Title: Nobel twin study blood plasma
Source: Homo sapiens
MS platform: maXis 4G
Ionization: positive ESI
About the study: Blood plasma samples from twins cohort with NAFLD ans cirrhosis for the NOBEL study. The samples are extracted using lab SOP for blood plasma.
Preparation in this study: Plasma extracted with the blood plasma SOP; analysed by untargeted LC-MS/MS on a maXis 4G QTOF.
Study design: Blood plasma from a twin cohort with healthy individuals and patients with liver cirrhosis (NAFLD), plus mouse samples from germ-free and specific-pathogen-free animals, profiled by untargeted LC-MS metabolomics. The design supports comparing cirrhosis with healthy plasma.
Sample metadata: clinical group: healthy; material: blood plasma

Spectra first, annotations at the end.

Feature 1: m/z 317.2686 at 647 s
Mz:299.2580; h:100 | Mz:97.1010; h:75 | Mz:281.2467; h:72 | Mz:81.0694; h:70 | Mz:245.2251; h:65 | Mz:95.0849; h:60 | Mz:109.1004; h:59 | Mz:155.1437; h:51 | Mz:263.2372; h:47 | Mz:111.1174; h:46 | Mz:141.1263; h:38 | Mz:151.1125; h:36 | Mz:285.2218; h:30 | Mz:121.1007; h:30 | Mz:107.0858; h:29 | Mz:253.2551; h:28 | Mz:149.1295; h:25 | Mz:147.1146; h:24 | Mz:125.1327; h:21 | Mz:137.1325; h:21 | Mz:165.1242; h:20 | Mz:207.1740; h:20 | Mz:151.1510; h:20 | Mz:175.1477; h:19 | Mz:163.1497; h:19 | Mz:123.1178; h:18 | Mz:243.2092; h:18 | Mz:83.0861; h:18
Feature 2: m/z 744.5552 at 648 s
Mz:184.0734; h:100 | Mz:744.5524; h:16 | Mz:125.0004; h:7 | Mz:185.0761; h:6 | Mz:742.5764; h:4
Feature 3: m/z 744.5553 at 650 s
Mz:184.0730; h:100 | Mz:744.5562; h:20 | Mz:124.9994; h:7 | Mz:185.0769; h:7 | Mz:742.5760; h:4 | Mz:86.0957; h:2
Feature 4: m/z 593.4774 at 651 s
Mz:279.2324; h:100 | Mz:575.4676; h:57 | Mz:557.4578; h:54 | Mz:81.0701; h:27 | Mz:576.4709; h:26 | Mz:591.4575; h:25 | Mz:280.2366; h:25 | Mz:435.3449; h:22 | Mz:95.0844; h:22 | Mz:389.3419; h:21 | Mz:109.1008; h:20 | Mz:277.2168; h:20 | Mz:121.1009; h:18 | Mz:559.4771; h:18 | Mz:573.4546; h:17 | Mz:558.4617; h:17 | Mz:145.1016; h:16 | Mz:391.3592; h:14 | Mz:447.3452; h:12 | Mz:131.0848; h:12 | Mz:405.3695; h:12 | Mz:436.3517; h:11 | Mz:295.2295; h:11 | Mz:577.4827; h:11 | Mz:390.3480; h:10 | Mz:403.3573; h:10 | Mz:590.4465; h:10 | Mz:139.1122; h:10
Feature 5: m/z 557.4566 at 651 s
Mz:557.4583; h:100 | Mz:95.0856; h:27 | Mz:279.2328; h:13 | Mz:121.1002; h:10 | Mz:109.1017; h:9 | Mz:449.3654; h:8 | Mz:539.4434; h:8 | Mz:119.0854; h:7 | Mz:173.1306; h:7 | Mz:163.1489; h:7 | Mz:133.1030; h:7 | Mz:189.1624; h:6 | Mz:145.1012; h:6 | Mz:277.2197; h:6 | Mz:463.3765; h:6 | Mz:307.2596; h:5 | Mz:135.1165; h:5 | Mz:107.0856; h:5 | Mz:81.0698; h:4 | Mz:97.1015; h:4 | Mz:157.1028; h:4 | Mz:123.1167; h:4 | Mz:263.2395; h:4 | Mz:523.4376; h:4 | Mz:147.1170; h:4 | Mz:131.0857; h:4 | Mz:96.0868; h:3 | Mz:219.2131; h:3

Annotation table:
1 (317.2686): Ion formula C18H37O4+; adduct and structure open. Estimated probability 1.00.
Peaks: 81.0694 = C6H9+; 83.0861 = C6H11+; 95.0849 = C7H11+; 97.1010 = C7H13+; 107.0858 = C8H11+; 109.1004 = C8H13+; 111.1174 = C8H15+; 121.1007 = C9H13+; 125.1327 = C9H17+; 137.1325 = C10H17+; 141.1263 = C9H17O+; 151.1125 = C10H15O+; 155.1437 = C10H19O+; 245.2251 = C18H29+ (loss of H8O4); 263.2372 = C18H31O+ (loss of 3 H2O); 281.2467 = C18H33O2+ (loss of 2 H2O); 299.2580 = C18H35O3+ (loss of H2O)
2 (744.5552): Ion formula C41H79NO8P+; adduct and structure open.
Peaks: 125.0004 = C2H6O4P+; 184.0734 = C5H15NO4P+; 744.5524 = C41H79NO8P+ (precursor)
3 (744.5553): Ion formula C41H79NO8P+; adduct and structure open.
Peaks: 124.9994 = C2H6O4P+; 184.0730 = C5H15NO4P+; 744.5562 = C41H79NO8P+ (precursor)
4 (593.4774): Ion formula C36H65O6+; adduct and structure open. Estimated probability 0.96.
Peaks: 81.0701 = C6H9+; 95.0844 = C7H11+; 109.1008 = C8H13+; 121.1009 = C9H13+; 131.0848 = C10H11+; 139.1122 = C9H15O+; 145.1016 = C11H13+; 277.2168 = C18H29O2+; 279.2324 = C18H31O2+; 389.3419 = C26H45O2+; 403.3573 = C27H47O2+; 435.3449 = C27H47O4+; 447.3452 = C28H47O4+; 575.4676 = C36H63O5+ (loss of H2O)
5 (557.4566): Ion formula C36H61O4+; adduct and structure open.
Peaks: 81.0698 = C6H9+; 95.0856 = C7H11+; 97.1015 = C7H13+; 107.0856 = C8H11+; 109.1017 = C8H13+; 119.0854 = C9H11+; 121.1002 = C9H13+; 123.1167 = C9H15+; 131.0857 = C10H11+; 135.1165 = C10H15+; 145.1012 = C11H13+; 147.1170 = C11H15+; 463.3765 = C29H51O4+ (loss of C7H10); 539.4434 = C36H59O3+ (loss of H2O); 557.4583 = C36H61O4+ (precursor)
